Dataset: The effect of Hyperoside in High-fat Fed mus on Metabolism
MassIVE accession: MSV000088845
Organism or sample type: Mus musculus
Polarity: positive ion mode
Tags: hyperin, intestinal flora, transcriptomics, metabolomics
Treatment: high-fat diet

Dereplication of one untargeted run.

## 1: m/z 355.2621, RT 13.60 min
strong (>30%): 355.2624 [C24H35O2+ precursor] 309.2571 [C23H33+ loss of CH2O2] 145.1010 [C11H13+]
medium (5-30%): 337.2520 [C24H33O+ loss of H2O] 245.1532 [C16H21O2+] 215.1790 [C16H23+] 213.1633 [C16H21+] 199.1481 [C15H19+] 159.1168 [C12H15+] 149.1322 [C11H17+] 147.1165 [C11H15+]
weak (<5%): 259.1687 [C17H23O2+ loss of C7H12] 163.1480 [C12H19+] 161.1323 [C12H17+]
Assignment: Composition C24H35O2+; not identified further. Likely class: Steroids and steroid derivatives. Confidence 1.00.

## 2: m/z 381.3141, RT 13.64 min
strong (>30%): 381.3141 [C27H41O+ precursor] 175.1480 [C13H19+] 161.1323 [C12H17+] 149.1324 [C11H17+] 135.1168 [C10H15+] 95.0859 [C7H11+] 81.0704 [C6H9+]
medium (5-30%): 215.1793 [C16H23+] 163.1480 [C12H19+] 147.1168 [C11H15+] 133.1012 [C10H13+] 121.1012 [C9H13+] 109.1014 [C8H13+] 107.0858 [C8H11+]
Assignment: Composition C27H41O+; not identified further. Confidence 0.99.

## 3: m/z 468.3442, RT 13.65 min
strong (>30%): 184.0732 [C5H15NO4P+] 104.1073 [C5H14NO+] 98.9844 [H4O4P+] 85.1016 [C6H13+] 75.0446 [C3H7O2+] 71.0861 [C5H11+] 62.0607 [C2H8NO+] 57.0706 [C4H9+]
medium (5-30%): 327.3247 173.0206 [C3H10O6P+] 155.0100 [C3H8O5P+] 142.0261 [C2H9NO4P+] 86.0969 [C5H12N+] 57.0342 [C3H5O+]
Assignment: Composition C23H51NO6P+; not identified further. Confidence 1.00.

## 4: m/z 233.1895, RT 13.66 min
strong (>30%): 233.1893 [C16H25O+ precursor] 215.1792 [C16H23+ loss of H2O] 175.1477 [C13H19+ loss of C3H6O] 173.1324 [C13H17+ loss of C3H8O] 159.1166 [C12H15+ loss of C4H10O] 133.1012 [C10H13+] 121.1012 [C9H13+] 119.0858 [C9H11+] 109.1015 [C8H13+] 107.0857 [C8H11+] 105.0702 [C8H9+] 95.0858 [C7H11+] 81.0703 [C6H9+]
medium (5-30%): 187.1482 [C14H19+ loss of C2H6O]
Assignment: Composition C16H25O+; not identified further. Confidence 1.00.

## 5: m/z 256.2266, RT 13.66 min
strong (>30%): 203.1790 [C15H23+ loss of 2 H2O + NH3] 123.1169 [C9H15+] 121.1011 [C9H13+] 111.1170 [C8H15+] 109.1014 [C8H13+] 97.1014 [C7H13+] 95.0858 [C7H11+] 83.0859 [C6H11+] 81.0703 [C6H9+] 69.0704 [C5H9+] 67.0548 [C5H7+]
medium (5-30%): 221.1898 [C15H25O+ loss of H2O + NH3] 147.1165 133.1008 [C10H13+]
Assignment: Composition C15H30NO2+; not identified further. Confidence 1.00.

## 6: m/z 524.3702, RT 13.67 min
strong (>30%): 184.0732 [C5H15NO4P+] 104.1072 [C5H14NO+]
medium (5-30%): 506.3599 [C26H53NO6P+ loss of H2O] 86.0968 [C5H12N+]
weak (<5%): 524.3704 [C26H55NO7P+ precursor] 341.3042 124.9997 60.0814
Assignment: [M+H]+ of LPC 18:0, C26H54NO7P (rule-based lipid annotation).

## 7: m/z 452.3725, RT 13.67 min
strong (>30%): 452.3730 [C27H50NO4+ precursor] 85.0288 [C4H5O2+]
medium (5-30%): 311.2574 [C19H35O3+] 97.1015 [C7H13+] 83.0860 [C6H11+] 69.0705 [C5H9+] 60.0815 [C3H10N+]
weak (<5%): 144.1017 [C7H14NO2+] 121.1012 111.1170 109.1013 95.0859 81.0704 55.0549
Assignment: Composition C27H50NO4+; not identified further. Likely class: Fatty Acyls. Confidence 1.00.

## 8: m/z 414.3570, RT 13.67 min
strong (>30%): 85.0288 [C4H5O2+]
medium (5-30%): 414.3563 [C24H48NO4+ precursor] 355.2865 119.0856 [C9H11+] 60.0815 [C3H10N+]
weak (<5%): 253.2519 144.1018
Assignment: Composition C24H48NO4+; not identified further. Confidence 1.00.

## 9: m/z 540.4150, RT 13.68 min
strong (>30%): 523.3888 [C33H51N2O3+ loss of NH3] 381.3257 [C26H41N2+] 366.3148 [C26H40N+] 352.2993 [C25H38N+]
medium (5-30%): 392.2940 [C27H38NO+] 364.2990 [C26H38N+] 354.3148 [C25H40N+] 86.0968 [C5H12N+]
weak (<5%): 409.3206 383.3416 355.3109 [C24H39N2+] 350.2827 185.0706 [C11H9N2O+] 104.1072
Assignment: Level 4: C33H54N3O3+.

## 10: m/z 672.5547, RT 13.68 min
strong (>30%): 357.2780 [C24H37O2+]
medium (5-30%): 339.2662 321.2572 [C24H33+] 275.1999 [C18H27O2+] 261.1844 [C17H25O2+] 247.1690 [C16H23O2+] 221.1533 [C14H21O2+] 215.1790 [C16H23+] 195.1375 [C12H19O2+] 175.1478 [C13H19+] 161.1322 [C12H17+] 149.1322 [C11H17+] 135.1167 [C10H15+] 81.0703 [C6H9+]
Assignment: C42H74NO5+; most likely C42H70O5 as [M+NH4]+. No structure assigned. Likely class: Steroids and steroid derivatives. Confidence 0.97.
Ranked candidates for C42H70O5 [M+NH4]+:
CCCCCC=CCC=CCCCCCCCC(=O)OC1CCC2(C)C(CCC3C2CC(O)C2(C)C(C(C)CCC(=O)O)CCC32)C1 14%
CCCCCC=CCC=CCCCCCCCC(=O)OC1CCC2(C)C(C1)CC(O)C1C2CCC2(C)C(C(C)CCC(=O)O)CCC12 (in silico) 11%
not listed 75%

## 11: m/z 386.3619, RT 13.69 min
strong (>30%): 300.2893 [C18H38NO2+ loss of C5H10O] 282.2787 [C18H36NO+] 130.1226 [C7H16NO+] 60.0451 [C2H6NO+]
medium (5-30%): 386.3629 [C23H48NO3+ precursor] 270.2791 [C17H36NO+] 264.2681 252.2679 [C17H34N+] 74.0605 [C3H8NO+]
weak (<5%): 368.3519 [C23H46NO2+ loss of H2O] 325.3293 95.0858 [C7H11+] 83.0860 71.0861 [C5H11+]
Assignment: Composition C23H48NO3+; not identified further. Confidence 0.96.

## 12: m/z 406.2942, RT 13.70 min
strong (>30%): 371.2573 [C24H35O3+ loss of H2O + NH3] 353.2467 [C24H33O2+ loss of 2 H2O + NH3] 325.2520 [C23H33O+ loss of CH7NO3]
medium (5-30%): 335.2361 [C24H31O+ loss of H9NO3] 307.2414 [C23H31+ loss of CH9NO4] 165.1271 [C11H17O+] 147.1165 [C11H15+]
weak (<5%): 389.2683 372.2607 326.2554 229.1585 184.0736 161.1323 145.1008 [C11H13+]
Assignment: Composition C24H40NO4+; not identified further. Likely class: Steroids and steroid derivatives. Confidence 1.00.

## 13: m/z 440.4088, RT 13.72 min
strong (>30%): 440.4093 [C27H54NO3+ precursor] 340.3203 [C21H42NO2+] 299.2575 [C18H35O3+]
medium (5-30%): 300.2895 [C18H38NO2+] 283.2627 [C18H35O2+] 123.1168 [C9H15+] 102.0915 [C5H12NO+] 95.0858 [C7H11+] 85.0652 [C5H9O+] 71.0860 [C5H11+] 62.0607 [C2H8NO+] 57.0706 [C4H9+]
weak (<5%): 109.1012 [C8H13+] 81.0703 [C6H9+]
Assignment: Tentative composition C27H54NO3+. Confidence 0.56.

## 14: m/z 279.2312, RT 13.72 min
strong (>30%): 279.2317 [C18H31O2+ precursor] 149.0231 123.1168 [C9H15+] 109.1013 [C8H13+] 95.0858 [C7H11+] 81.0703 [C6H9+] 67.0548 [C5H7+]
medium (5-30%): 261.2205 [C18H29O+ loss of H2O] 137.1324 [C10H17+] 135.1167 [C10H15+] 121.1012 [C9H13+] 99.0807 [C6H11O+] 93.0702 [C7H9+] 69.0705 [C5H9+]
Assignment: Composition C18H31O2+; not identified further. Likely class: Fatty Acyls. Confidence 1.00.

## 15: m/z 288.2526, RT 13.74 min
strong (>30%): 106.0864 [C4H12NO2+] 88.0760 [C4H10NO+]
medium (5-30%): 227.2001 [C14H27O2+ loss of C2H7NO] 70.0657 [C4H8N+]
weak (<5%): 288.2527 [C16H34NO3+ precursor] 270.2425 [C16H32NO2+ loss of H2O]
Assignment: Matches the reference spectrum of Lauryl diethanolamide. Formula C16H33NO3, ion [M+H]+, structure CCCCCCCCCCCC(=O)N(CCO)CCO. Chain isomers are possible.

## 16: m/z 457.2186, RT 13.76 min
strong (>30%): 457.2190 [C24H34NaO7+ precursor] 425.1927 [C23H30NaO6+ loss of CH4O] 399.1772 [C21H28NaO6+ loss of C3H6O]
medium (5-30%): 439.2078 [C24H32NaO6+ loss of H2O] 427.2130 397.1985 [C22H30NaO5+ loss of C2H4O2] 383.1819 [C21H28NaO5+ loss of C3H6O2] 285.2422 257.0779 [C13H14NaO4+] 256.0701 [C13H13NaO4+•] 243.0622 [C12H12NaO4+] 165.0906 [C10H13O2+] 109.1013 [C8H13+] 95.0858 [C7H11+]
Assignment: C24H34NaO7+; most likely C24H34O7 as [M+Na]+. No structure assigned. Confidence 0.93.

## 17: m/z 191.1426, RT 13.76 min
strong (>30%): 149.0959 [C10H13O+ loss of C3H6] 135.0803 [C9H11O+ loss of C4H8]
medium (5-30%): 191.1426 [C13H19O+ precursor] 167.9411 149.9305 135.1166 [C10H15+ loss of C3H4O] 121.1012 [C9H13+ loss of C4H6O] 121.0648 [C8H9O+ loss of C5H10] 108.9043 107.0493 [C7H7O+ loss of C6H12]
weak (<5%): 109.1013 107.0856 [C8H11+ loss of C5H8O] 95.0858 [C7H11+ loss of C6H8O] 83.0859 [C6H11+]
Assignment: Composition C13H19O+; not identified further. Confidence 1.00.

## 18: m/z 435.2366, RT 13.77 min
strong (>30%): 275.1273 [C16H19O4+] 261.1117 [C15H17O4+] 249.1113 [C14H17O4+] 247.0955 [C14H15O4+] 217.0855 [C13H13O3+] 197.0807 [C10H13O4+] 184.0731 [C9H12O4+•] 181.0492 [C9H9O4+] 151.1115 [C10H15O+] 123.1169 [C9H15+] 109.1012 [C8H13+] 97.1015 [C7H13+] 95.0857 [C7H11+] 81.0704 [C6H9+]
Assignment: Formula C24H34O7 ([M+H]+), rings plus double bonds: 8. No structure assigned.

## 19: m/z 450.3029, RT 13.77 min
strong (>30%): 323.2361 [C23H31O+] 92.0532 [C3H10NS+] 75.0268 [C3H7S+]
medium (5-30%): 432.2922 [C26H42NO2S+ loss of H2O] 414.2808 384.2893 [C25H38NO2+ loss of CH6OS] 341.2467 [C23H33O2+] 337.2341 305.2252 299.2367 [C21H31O+] 281.2264 [C21H29+] 265.1943 199.1479 [C15H19+]
weak (<5%): 169.0580
Assignment: C26H44NO3S+; most likely C26H43NO3S as [M+H]+. No structure assigned. Likely class: Steroids and steroid derivatives. Confidence 0.93.
Ranked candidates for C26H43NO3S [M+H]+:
CSCCNC(=O)CC(C)C1CCC2C3C(O)CC4CC(=O)CCC4(C)C3CCC12C (in silico) 20%
not listed 80%

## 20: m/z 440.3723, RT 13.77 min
strong (>30%): 299.2576 [C18H35O3+] 85.0288 [C4H5O2+]
medium (5-30%): 340.3197 204.1824 203.1792 [C15H23+] 191.1791 [C14H23+] 123.1168 [C9H15+] 109.1014 [C8H13+] 95.0858 [C7H11+] 85.1015 [C6H13+] 81.0703 [C6H9+] 71.0860 [C5H11+] 60.0814 [C3H10N+] 57.0706 [C4H9+]
Assignment: Composition C26H50NO4+; not identified further. Likely class: Fatty Acyls. Confidence 0.99.

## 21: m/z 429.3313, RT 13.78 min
strong (>30%): 147.0762 [C5H11N2O3+] 130.0498 [C5H8NO3+] 129.0658 [C5H9N2O2+]
medium (5-30%): 265.2524 [C18H33O+] 165.0908 [C10H13O2+] 102.0552 [C4H8NO2+] 101.0712 [C4H9N2O+] 95.0858 [C7H11+] 84.0448 [C4H6NO+] 83.0608 [C4H7N2+]
weak (<5%): 282.2788 [C18H36NO+] 135.1169 [C10H15+] 85.0288 [C4H5O2+] 83.0860 [C6H11+]
Assignment: C23H45N2O5+; most likely C23H44N2O5 as [M+H]+. No structure assigned. Confidence 0.98.

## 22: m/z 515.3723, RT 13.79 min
strong (>30%): 175.1480 [C13H19+] 159.1165 [C12H15+] 149.1323 [C11H17+] 147.1167 [C11H15+] 135.1167 [C10H15+] 133.1010 [C10H13+] 121.1012 [C9H13+] 111.0805 [C7H11O+] 109.1013 [C8H13+] 107.0857 [C8H11+] 95.0858 [C7H11+] 81.0703 [C6H9+]
medium (5-30%): 201.1635 [C15H21+] 123.1169 [C9H15+]
Assignment: Composition C32H51O5+; not identified further. Confidence 0.97.

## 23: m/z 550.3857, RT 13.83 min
strong (>30%): 184.0731 [C5H15NO4P+] 104.1072 [C5H14NO+]
medium (5-30%): 208.0600 [C10H10NO4+] 190.0495 [C10H8NO3+] 162.0547 [C9H8NO2+] 86.0968 [C5H12N+]
weak (<5%): 550.3840 [C28H57NO7P+ precursor] 532.3762 [C28H55NO6P+ loss of H2O] 367.3194 343.2624 60.0814
Assignment: [M+H]+ of LPC 20:1, C28H56NO7P (rule-based lipid annotation). Double-bond position and branching are not determined.

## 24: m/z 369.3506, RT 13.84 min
strong (>30%): 369.3509 [C27H45+ precursor] 189.1635 [C14H21+] 175.1480 [C13H19+] 161.1322 [C12H17+] 149.1322 [C11H17+] 147.1166 [C11H15+] 135.1167 [C10H15+] 123.1168 [C9H15+] 109.1013 [C8H13+] 95.0858 [C7H11+] 81.0703 [C6H9+]
medium (5-30%): 163.1479 [C12H19+] 121.1012 [C9H13+] 83.0859 [C6H11+]
Assignment: Composition C27H45+; not identified further. Confidence 1.00.

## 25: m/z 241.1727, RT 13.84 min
strong (>30%): 241.1730 [C13H25N2S+ precursor] 100.1123 [C6H14N+ (piece *NC1CCCCC1)]
medium (5-30%): 83.0859 [C6H11+ (piece *C1CCCCC1)]
weak (<5%): 200.2018 159.0950 [C7H15N2S+ (piece *NC(=S)NC1CCCCC1)] 142.0684 [C7H12NS+ (piece *C(=S)NC1CCCCC1)]
Assignment: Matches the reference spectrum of N,N'-Dicyclohexylthiourea. Formula C13H24N2S, ion [M+H]+, structure S=C(NC1CCCCC1)NC1CCCCC1.

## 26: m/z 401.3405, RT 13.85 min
strong (>30%): 401.3409 [C27H45O2+ precursor]
medium (5-30%): 383.3302 [C27H43O+ loss of H2O] 365.3197 [C27H41+ loss of 2 H2O] 175.1115 [C12H15O+] 159.1166 [C12H15+] 109.1012 [C8H13+] 95.0858 [C7H11+] 81.0703 [C6H9+]
weak (<5%): 157.1010 [C12H13+] 147.1167 [C11H15+] 135.1167 [C10H15+] 123.1167 [C9H15+] 97.1015 83.0860 [C6H11+]
Assignment: Putatively 7-Oxocholesterol (C27H44O2, [M+H]+): CC(C)CCCC(C)C1CCC2C3C(=O)C=C4CC(O)CCC4(C)C3CCC12C Stereochemistry is not determined.

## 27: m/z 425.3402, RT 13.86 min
strong (>30%): 425.3396 [C29H45O2+ precursor] 367.2985 [C26H39O+ loss of C3H6O] 189.1636 [C14H21+] 177.1636 [C13H21+] 175.1481 [C13H19+] 173.1323 [C13H17+] 161.1322 [C12H17+] 159.1165 [C12H15+] 135.1168 [C10H15+] 121.1012 [C9H13+] 109.1014 [C8H13+] 107.0856 [C8H11+] 95.0858 [C7H11+] 81.0703 [C6H9+]
Assignment: Composition C29H45O2+; not identified further. Confidence 0.90.

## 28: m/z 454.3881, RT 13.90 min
strong (>30%): 85.0288 [C4H5O2+]
medium (5-30%): 454.3885 [C27H52NO4+ precursor] 104.1072 [C5H14NO+] 60.0815 [C3H10N+]
weak (<5%): 144.1017 57.0706
Assignment: Level 3: CAR 20:1 | C27H51NO4 | [M+H]+. The chain is known only by its carbons and double bonds.

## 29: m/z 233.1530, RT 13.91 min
strong (>30%): 233.1531 [C15H21O2+ precursor] 191.1064 [C12H15O2+ loss of C3H6]
medium (5-30%): 205.1219 [C13H17O2+ loss of C2H4] 177.0908 [C11H13O2+ loss of C4H8] 95.0857 [C7H11+] 57.0706 [C4H9+]
weak (<5%): 192.1100 163.1478 149.0958 123.1167 [C9H15+] 121.1010 109.1011 [C8H13+] 107.0492 [C7H7O+] 81.0703
Assignment: Composition C15H21O2+; not identified further. Confidence 1.00.

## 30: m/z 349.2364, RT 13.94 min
strong (>30%): 331.2262 [C21H31O3+ loss of H2O] 163.0751 [C10H11O2+] 149.0595 [C9H9O2+] 123.0441 [C7H7O2+]
medium (5-30%): 184.0730 [C9H12O4+•] 177.0907 [C11H13O2+] 121.1011 [C9H13+] 109.1011 [C8H13+] 95.0859 [C7H11+] 90.0554 83.0858 [C6H11+] 81.0704 [C6H9+] 69.0704 [C5H9+] 57.0705 [C4H9+]
Assignment: Composition C21H33O4+; not identified further. Confidence 0.99.

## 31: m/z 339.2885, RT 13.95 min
strong (>30%): 339.2911 [C21H39O3+ precursor] 135.1167 [C10H15+] 121.1012 [C9H13+] 109.1013 [C8H13+] 97.1014 [C7H13+] 95.0858 [C7H11+] 83.0859 [C6H11+] 81.0703 [C6H9+] 71.0861 [C5H11+] 69.0704 [C5H9+] 67.0548 [C5H7+] 57.0706 [C4H9+] 57.0342 [C3H5O+]
medium (5-30%): 111.1170 [C8H15+]
Assignment: C21H39O3+; most likely C21H40O4 as [M+H-H2O]+. No structure assigned. Likely class: Glycerolipids. Confidence 0.97.

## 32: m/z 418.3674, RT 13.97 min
strong (>30%): 418.3658 [C27H48NO2+ precursor] 401.3409 [C27H45O2+ loss of NH3]
medium (5-30%): 400.3603 341.2473 177.0909 [C11H13O2+] 163.0751 [C10H11O2+] 153.0543 137.0595 [C8H9O2+] 123.0439 [C7H7O2+] 109.1013 [C8H13+] 106.0654 95.0858 [C7H11+] 81.0702 [C6H9+] 57.0707 [C4H9+]
Assignment: Composition C27H48NO2+; not identified further. Confidence 0.99.

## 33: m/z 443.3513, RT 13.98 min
strong (>30%): 85.0288 [C4H5O2+]
medium (5-30%): 425.3421 [C29H45O2+ loss of H2O] 189.1635 [C14H21+] 184.0732 177.1636 [C13H21+] 165.0910 [C10H13O2+] 149.1325 [C11H17+] 149.0959 [C10H13O+] 121.1011 [C9H13+] 109.1014 [C8H13+] 95.0858 [C7H11+] 86.0321 81.0703 [C6H9+] 60.0815
Assignment: Composition C29H47O3+; not identified further. Confidence 0.99.
